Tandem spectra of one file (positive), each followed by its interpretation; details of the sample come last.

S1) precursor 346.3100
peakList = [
    (105.0699,100,"C8H9+"),
    (122.0964,90,"C8H12N+"),
    (346.3103,83,"C23H40NO+ precursor"),
    (57.0703,7,"C4H9+"),
    (71.0858,6,"C5H11+"),
    (95.0854,6,"C7H11+"),
    (85.1013,4),
    (81.0700,3),
    (69.0702,3),
    (109.1011,3)
]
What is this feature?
Ion C23H40NO+, likely [M+H]+ of C23H39NO; structure open. Class: Fatty Acyls. Elutes at 8.4 min.
Possible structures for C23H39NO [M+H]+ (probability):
N-(2-phenylethyl)pentadecanamide, CCCCCCCCCCCCCCC(=O)NCCc1ccccc1 5%
other 95%

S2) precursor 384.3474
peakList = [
    (105.0699,100,"C8H9+"),
    (122.0964,80,"C8H12N+"),
    (86.0965,17,"C5H12N+"),
    (132.1019,10,"C6H14NO2+"),
    (95.0855,9,"C7H11+"),
    (69.0702,9,"C5H9+"),
    (81.0700,9,"C6H9+"),
    (83.0857,6,"C6H11+"),
    (148.0755,6),
    (109.1012,6,"C8H13+"),
    (67.0545,5,"C5H7+"),
    (55.0547,4,"C4H7+"),
    (97.1011,4),
    (120.0808,3),
    (204.1387,3),
    (123.1169,3),
    (190.1226,2),
    (57.0704,2),
    (232.1701,2),
    (218.1544,2)
]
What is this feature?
Ion C23H46NO3+, likely [M+H]+ of C23H45NO3; structure open. Class: Carboxylic acids and derivatives. Elutes at 8.5 min.

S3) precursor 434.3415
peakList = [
    (105.0699,100,"C8H9+"),
    (122.0964,84,"C8H12N+"),
    (434.3416,27,"C30H44NO+ precursor"),
    (133.1011,7,"C10H13+"),
    (81.0700,6,"C6H9+"),
    (95.0855,6,"C7H11+"),
    (161.1324,6,"C12H17+"),
    (119.0856,6,"C9H11+"),
    (147.1167,6,"C11H15+"),
    (93.0699,6,"C7H9+"),
    (131.0856,5,"C10H11+"),
    (121.1011,5,"C9H13+"),
    (67.0546,5,"C5H7+"),
    (107.0855,4,"C8H11+"),
    (120.0805,4,"C8H10N+"),
    (91.0541,4,"C7H7+"),
    (313.2531,4,"C22H33O+ loss of C8H11N"),
    (79.0544,4),
    (109.1011,4),
    (145.1010,4),
    (175.1480,4),
    (159.1163,4)
]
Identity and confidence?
Ion C30H44NO+, likely [M+H]+ of C30H43NO; structure open. Class: Fatty Acyls. Elutes at 8.5 min.

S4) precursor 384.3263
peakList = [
    (105.0699,100,"C8H9+"),
    (122.0964,83,"C8H12N+"),
    (384.3260,34,"C26H42NO+ precursor"),
    (81.0700,9,"C6H9+"),
    (95.0855,9,"C7H11+"),
    (69.0702,8,"C5H9+"),
    (86.0965,6,"C5H12N+"),
    (83.0856,6,"C6H11+"),
    (148.0755,5,"C9H10NO+"),
    (109.1012,5,"C8H13+"),
    (67.0546,4,"C5H7+"),
    (55.0547,4,"C4H7+"),
    (132.1018,4),
    (97.1012,4),
    (204.1385,3),
    (57.0704,2),
    (120.0804,2),
    (190.1226,2),
    (232.1704,2),
    (123.1167,2)
]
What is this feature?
Ion C26H42NO+, likely [M+H]+ of C26H41NO; structure open. Class: Fatty Acyls. Elutes at 8.5 min.

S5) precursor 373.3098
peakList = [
    (373.3118,100,"C25H41O2+ precursor"),
    (105.0699,69,"C8H9+"),
    (119.0853,53,"C9H11+"),
    (131.0853,50,"C10H11+"),
    (331.2628,48,"C22H35O2+ loss of C3H6"),
    (81.0701,45,"C6H9+"),
    (95.0855,42,"C7H11+"),
    (91.0540,40,"C7H7+"),
    (133.1010,36,"C10H13+"),
    (145.1012,33,"C11H13+"),
    (117.0696,30,"C9H9+"),
    (67.0546,28,"C5H7+"),
    (69.0702,28,"C5H9+"),
    (88.1122,26),
    (175.1474,24,"C13H19+ loss of C12H22O2"),
    (313.2538,24),
    (93.0702,22,"C7H9+"),
    (55.0548,22,"C4H7+"),
    (159.0796,20,"C11H11O+"),
    (161.1318,18,"C12H17+"),
    (109.1011,18,"C8H13+"),
    (83.0857,18,"C6H11+")
]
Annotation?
Composition C25H41O2+; not identified further. Elutes at 8.5 min.

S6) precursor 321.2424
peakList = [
    (321.2422,100,"C20H33O3+ precursor"),
    (151.1118,53,"C10H15O+ loss of C10H18O2"),
    (95.0855,11,"C7H11+"),
    (109.1011,9,"C8H13+"),
    (81.0700,8,"C6H9+"),
    (303.2312,8,"C20H31O2+ loss of H2O"),
    (69.0702,8,"C5H9+"),
    (67.0547,7,"C5H7+"),
    (93.0701,6,"C7H9+"),
    (179.1423,6,"C12H19O+ loss of C8H14O2"),
    (109.0646,6,"C7H9O+"),
    (105.0700,5,"C8H9+"),
    (149.1315,5,"C11H17+ loss of C9H16O3"),
    (265.1784,4),
    (123.0805,4,"C8H11O+ loss of C12H22O2"),
    (165.1275,4,"C11H17O+ loss of C9H16O2"),
    (119.0856,4,"C9H11+"),
    (107.0855,4,"C8H11+"),
    (71.0857,4),
    (57.0702,4,"C4H9+"),
    (121.1011,4,"C9H13+"),
    (147.1168,4,"C11H15+ loss of C9H18O3")
]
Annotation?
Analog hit: FA 18:3;O | [M+H-H2O]+ | delta +44.0262 | +C2H4O. (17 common, 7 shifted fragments) That gives C20H33O3+. The link is tentative. Elutes at 8.6 min.

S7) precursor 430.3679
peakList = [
    (114.1277,100,"C7H16N+"),
    (398.3419,56,"C27H44NO+ loss of CH4O"),
    (97.1012,19,"C7H13+"),
    (55.0547,17,"C4H7+"),
    (146.1538,16,"C8H20NO+"),
    (67.0546,13,"C5H7+"),
    (79.0544,12,"C6H7+"),
    (93.0700,12,"C7H9+"),
    (119.0855,12,"C9H11+"),
    (95.0855,11,"C7H11+"),
    (131.0855,11,"C10H11+"),
    (81.0701,11,"C6H9+"),
    (91.0542,10,"C7H7+"),
    (413.3039,9),
    (105.0698,8,"C8H9+"),
    (145.1016,7,"C11H13+"),
    (133.1011,7,"C10H13+"),
    (107.0856,6,"C8H11+"),
    (69.0703,6,"C5H9+"),
    (117.0699,6,"C9H9+"),
    (121.1011,5,"C9H13+"),
    (135.1163,5,"C10H15+")
]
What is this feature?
Ion formula probably C28H48NO2+. Elutes at 8.6 min.

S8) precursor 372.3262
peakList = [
    (105.0699,100,"C8H9+"),
    (122.0964,70,"C8H12N+"),
    (372.3262,62,"C25H42NO+ precursor"),
    (69.0702,6,"C5H9+"),
    (83.0857,5,"C6H11+"),
    (57.0703,5,"C4H9+"),
    (148.0756,5,"C9H10NO+"),
    (81.0700,4),
    (190.1226,3),
    (95.0855,3),
    (121.1010,3),
    (97.1011,3),
    (74.0603,3),
    (55.0546,3),
    (218.1536,3),
    (204.1379,2),
    (135.1167,2),
    (71.0858,2)
]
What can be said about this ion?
Ion C25H42NO+, likely [M+H]+ of C25H41NO; structure open. Class: Benzene and substituted derivatives. Elutes at 8.6 min.

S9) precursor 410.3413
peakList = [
    (122.0964,100,"C8H12N+"),
    (105.0699,94,"C8H9+"),
    (410.3418,20,"C28H44NO+ precursor"),
    (95.0855,17,"C7H11+"),
    (81.0700,17,"C6H9+"),
    (109.1011,12,"C8H13+"),
    (67.0546,11),
    (86.0965,10,"C5H12N+"),
    (132.1019,8),
    (120.0808,7,"C8H10N+"),
    (93.0698,5,"C7H9+"),
    (69.0702,5),
    (121.1009,5,"C9H13+"),
    (83.0857,4,"C6H11+"),
    (123.1168,4,"C9H15+"),
    (148.0757,4,"C9H10NO+"),
    (135.1168,3,"C10H15+"),
    (55.0547,3),
    (289.2523,3,"C20H33O+ loss of C8H11N"),
    (218.1534,3,"C14H20NO+ loss of C14H24"),
    (97.1012,2,"C7H13+"),
    (246.1853,2,"C16H24NO+ loss of C12H20")
]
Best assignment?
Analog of FA 18:2 amide of phenethylamine; mass difference +26.0157, +C2H2. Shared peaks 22, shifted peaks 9. Likely C28H43NO, observed as [M+H]+. Probably C2H2 more (two carbons and a double bond); the site is not known. Elutes at 8.6 min.

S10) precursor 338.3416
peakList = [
    (338.3416,100,"C22H44NO+ precursor"),
    (88.1121,62,"C5H14N+"),
    (71.0858,31,"C5H11+"),
    (69.0702,11,"C5H9+"),
    (57.0704,8,"C4H9+"),
    (83.0856,7,"C6H11+"),
    (97.1013,6,"C7H13+"),
    (170.1534,5,"C10H20NO+ loss of C12H24"),
    (184.1697,5,"C11H22NO+ loss of C11H22"),
    (156.1387,5,"C9H18NO+ loss of C13H26"),
    (95.0856,4,"C7H11+"),
    (114.0913,4,"C6H12NO+"),
    (85.1012,4,"C6H13+"),
    (81.0700,3,"C6H9+"),
    (121.1010,3,"C9H13+"),
    (212.1990,2),
    (109.1011,2),
    (198.1850,2),
    (55.0546,2),
    (135.1168,2),
    (268.2628,2),
    (107.0856,2)
]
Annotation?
Ion C22H44NO+, likely [M+H]+ of C22H43NO; structure open. Class: Fatty Acyls. Elutes at 8.7 min.
Possible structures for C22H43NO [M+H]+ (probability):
CCCCC=CCCCCCCCCCCC(=O)NCCCCC (in silico) 17%
other 83%

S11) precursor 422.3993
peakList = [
    (86.0965,100,"C5H12N+"),
    (236.2375,63,"C16H30N+ loss of C11H22O2"),
    (250.2523,43,"C17H32N+ loss of C10H20O2"),
    (160.1328,31,"C8H18NO2+"),
    (208.2052,25,"C14H26N+"),
    (222.2215,23,"C15H28N+"),
    (264.2685,18,"C18H34N+ loss of C9H18O2"),
    (81.0701,9,"C6H9+"),
    (69.0703,8,"C5H9+"),
    (210.2221,7,"C14H28N+"),
    (82.0651,7,"C5H8N+"),
    (254.2475,6,"C16H32NO+ loss of C11H20O"),
    (238.2532,6,"C16H32N+ loss of C11H20O2"),
    (67.0546,6,"C5H7+"),
    (348.3236,6),
    (95.0855,6,"C7H11+"),
    (250.1866,5),
    (109.1008,5,"C8H13+"),
    (101.9422,4)
]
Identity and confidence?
Composition C27H52NO2+; not identified further. Elutes at 8.8 min.

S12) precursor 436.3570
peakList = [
    (105.0699,100,"C8H9+"),
    (122.0964,80,"C8H12N+"),
    (436.3578,26,"C30H46NO+ precursor"),
    (121.1012,14,"C9H13+"),
    (81.0700,11,"C6H9+"),
    (93.0699,10,"C7H9+"),
    (95.0857,8,"C7H11+"),
    (135.1168,7,"C10H15+"),
    (67.0546,7),
    (79.0544,6,"C6H7+"),
    (107.0854,6,"C8H11+"),
    (109.1012,5,"C8H13+"),
    (315.2675,5,"C22H35O+ loss of C8H11N"),
    (133.1011,5,"C10H13+"),
    (147.1168,4,"C11H15+"),
    (231.2110,4,"C17H27+"),
    (120.0810,4,"C8H10N+"),
    (83.0856,4,"C6H11+"),
    (91.0542,4,"C7H7+"),
    (119.0852,4,"C9H11+"),
    (205.1956,4,"C15H25+"),
    (297.2570,3,"C22H33+ loss of C8H13NO")
]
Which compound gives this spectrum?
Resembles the [M+H]+ spectrum of FA 22:4 amide of tyramine (m/z 452.3523); the precursor differs by -O. 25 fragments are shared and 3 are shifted. That gives C30H45NO ([M+H]+). Probably one oxygen fewer (a deoxy form); the site is not known. The link is tentative. Elutes at 8.8 min.

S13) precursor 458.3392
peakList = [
    (120.0808,100,"C8H10N+"),
    (166.0863,81),
    (458.3377,79,"C30H45NNaO+ precursor"),
    (337.1097,4),
    (95.0856,4,"C7H11+"),
    (105.1007,4),
    (105.0696,4),
    (70.0966,4)
]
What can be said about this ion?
Ion C30H45NNaO+, likely [M+Na]+ of C30H45NO; structure open. Class: Fatty Acyls. This ion alone may not settle the call. Elutes at 8.8 min.

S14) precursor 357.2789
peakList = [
    (357.2787,100,"C24H37O2+ precursor"),
    (311.2368,32,"C22H31O+ loss of C2H6O"),
    (131.0855,26,"C10H11+"),
    (161.1325,24,"C12H17+ loss of C12H20O2"),
    (119.0855,23,"C9H11+"),
    (145.1010,23,"C11H13+"),
    (81.0700,23,"C6H9+"),
    (147.1167,22,"C11H15+"),
    (121.1011,22,"C9H13+"),
    (293.2263,22,"C22H29+ loss of C2H8O2"),
    (93.0699,21,"C7H9+"),
    (269.2262,21,"C20H29+ loss of C4H8O2"),
    (173.1325,21,"C13H17+ loss of C11H20O2"),
    (133.1011,21,"C10H13+"),
    (159.1167,20,"C12H15+ loss of C12H22O2"),
    (95.0855,20,"C7H11+"),
    (107.0855,18,"C8H11+"),
    (187.1480,17,"C14H19+ loss of C10H18O2"),
    (175.1482,17,"C13H19+ loss of C11H18O2"),
    (109.1012,16,"C8H13+"),
    (67.0546,15,"C5H7+"),
    (135.1167,15,"C10H15+")
]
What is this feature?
Composition C24H37O2+; not identified further. Elutes at 8.8 min.

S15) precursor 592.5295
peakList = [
    (94.0651,100,"C6H8N+"),
    (290.2480,98,"C19H32NO+"),
    (82.0653,56,"C5H8N+"),
    (181.1587,54,"C12H21O+"),
    (97.1013,34,"C7H13+"),
    (308.2577,31,"C19H34NO2+"),
    (284.2926,27),
    (91.0543,24,"C7H7+"),
    (93.0699,24,"C7H9+"),
    (278.2474,20,"C18H32NO+"),
    (60.0448,18,"C2H6NO+"),
    (83.0856,17,"C6H11+"),
    (556.5103,16,"C37H66NO2+ loss of 2 H2O"),
    (574.5198,14,"C37H68NO3+ loss of H2O"),
    (291.2310,13,"C19H31O2+"),
    (376.3565,13,"C25H46NO+"),
    (110.0964,12,"C7H12N+"),
    (69.0702,12,"C5H9+"),
    (273.2217,12,"C19H29O+"),
    (55.0548,10,"C4H7+"),
    (71.0858,10,"C5H11+"),
    (272.2360,9)
]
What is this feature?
Ion formula probably C37H70NO4+. This ion alone may not settle the call. Elutes at 8.8 min.

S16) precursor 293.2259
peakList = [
    (293.2265,100,"C22H29+ precursor"),
    (211.1484,12,"C16H19+ loss of C6H10"),
    (181.1014,12,"C14H13+ loss of C8H16"),
    (223.1485,10,"C17H19+ loss of C5H10"),
    (209.1325,10,"C16H17+ loss of C6H12"),
    (195.1172,9,"C15H15+ loss of C7H14"),
    (169.1012,9,"C13H13+ loss of C9H16"),
    (183.1167,8,"C14H15+ loss of C8H14"),
    (237.1638,8,"C18H21+ loss of C4H8"),
    (225.1644,6,"C17H21+ loss of C5H8"),
    (81.0701,6,"C6H9+"),
    (141.0698,6,"C11H9+ loss of C11H20"),
    (197.1326,6,"C15H17+ loss of C7H12"),
    (251.1795,6,"C19H23+ loss of C3H6"),
    (151.1121,5),
    (131.0856,4,"C10H11+ loss of C12H18"),
    (171.1167,4,"C13H15+ loss of C9H14"),
    (157.1018,4,"C12H13+ loss of C10H16"),
    (199.1489,4,"C15H19+ loss of C7H10"),
    (121.1013,4,"C9H13+ loss of C13H16"),
    (173.1324,4,"C13H17+ loss of C9H12"),
    (155.0861,4,"C12H11+ loss of C10H18")
]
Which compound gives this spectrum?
Composition C22H29+; not identified further. This ion alone may not settle the call. Elutes at 8.9 min.

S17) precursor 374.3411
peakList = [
    (105.0699,100,"C8H9+"),
    (374.3413,98,"C25H44NO+ precursor"),
    (122.0964,71,"C8H12N+"),
    (57.0703,7,"C4H9+"),
    (95.0856,4),
    (81.0700,4),
    (71.0857,3),
    (83.0857,3)
]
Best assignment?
Ion C25H44NO+, likely [M+H]+ of C25H43NO; structure open. Class: Fatty Acyls. Elutes at 9.0 min.

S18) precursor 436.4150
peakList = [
    (264.2685,100,"C18H34N+ loss of C10H20O2"),
    (236.2371,67,"C16H30N+"),
    (208.2060,38,"C14H26N+"),
    (252.2689,11,"C17H34N+ loss of C11H20O2"),
    (282.2793,10,"C18H36NO+ loss of C10H18O"),
    (82.0651,9,"C5H8N+"),
    (224.2372,8,"C15H30N+"),
    (254.2475,7,"C16H32NO+ loss of C12H22O"),
    (81.0701,4,"C6H9+"),
    (226.2168,4,"C14H28NO+"),
    (95.0854,3),
    (72.0809,3),
    (436.4157,3,"C28H54NO2+ precursor"),
    (79.0544,3),
    (67.0546,3),
    (57.0703,3),
    (196.2058,3),
    (93.0700,3),
    (121.1009,3),
    (69.0701,2),
    (354.7052,2),
    (71.0856,2)
]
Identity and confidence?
Level 3: Cer 28:1;O2 | C28H55NO3 | [M+H-H2O]+. Elutes at 9.1 min.

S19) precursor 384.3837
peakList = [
    (352.3575,100,"C23H46NO+ loss of CH4O"),
    (114.1277,91,"C7H16N+"),
    (97.1013,15,"C7H13+"),
    (146.1539,13,"C8H20NO+"),
    (384.3830,11,"C24H50NO2+ precursor"),
    (95.0850,9,"C7H11+"),
    (256.2640,8,"C16H34NO+ loss of C8H16O"),
    (55.0547,8,"C4H7+"),
    (57.0703,6,"C4H9+"),
    (338.1898,5),
    (71.0857,4,"C5H11+"),
    (368.9310,4),
    (239.2361,4,"C16H31O+ loss of C8H19NO"),
    (340.1000,4),
    (83.0855,3),
    (279.7327,3),
    (87.0355,3),
    (55.0040,3)
]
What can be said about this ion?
Ion C24H50NO2+, likely [M+H]+ of C24H49NO2; structure open. Class: Fatty Acyls. Elutes at 9.2 min.

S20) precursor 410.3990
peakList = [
    (378.3730,100,"C25H48NO+ loss of CH4O"),
    (114.1277,86,"C7H16N+"),
    (55.0548,11,"C4H7+"),
    (97.1012,11,"C7H13+"),
    (146.1538,10,"C8H20NO+"),
    (83.0857,6,"C6H11+"),
    (410.4001,5,"C26H52NO2+ precursor"),
    (69.0702,5,"C5H9+"),
    (81.0701,5,"C6H9+"),
    (135.1169,4),
    (57.0704,3),
    (95.0852,3),
    (107.9172,3),
    (121.1016,2),
    (206.8917,2),
    (100.0158,2),
    (109.1012,2)
]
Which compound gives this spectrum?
Ion C26H52NO2+, likely [M+H]+ of C26H51NO2; structure open. Elutes at 9.3 min.

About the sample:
Source given for the study: environmental samples
MS platform: Q Exactive
Study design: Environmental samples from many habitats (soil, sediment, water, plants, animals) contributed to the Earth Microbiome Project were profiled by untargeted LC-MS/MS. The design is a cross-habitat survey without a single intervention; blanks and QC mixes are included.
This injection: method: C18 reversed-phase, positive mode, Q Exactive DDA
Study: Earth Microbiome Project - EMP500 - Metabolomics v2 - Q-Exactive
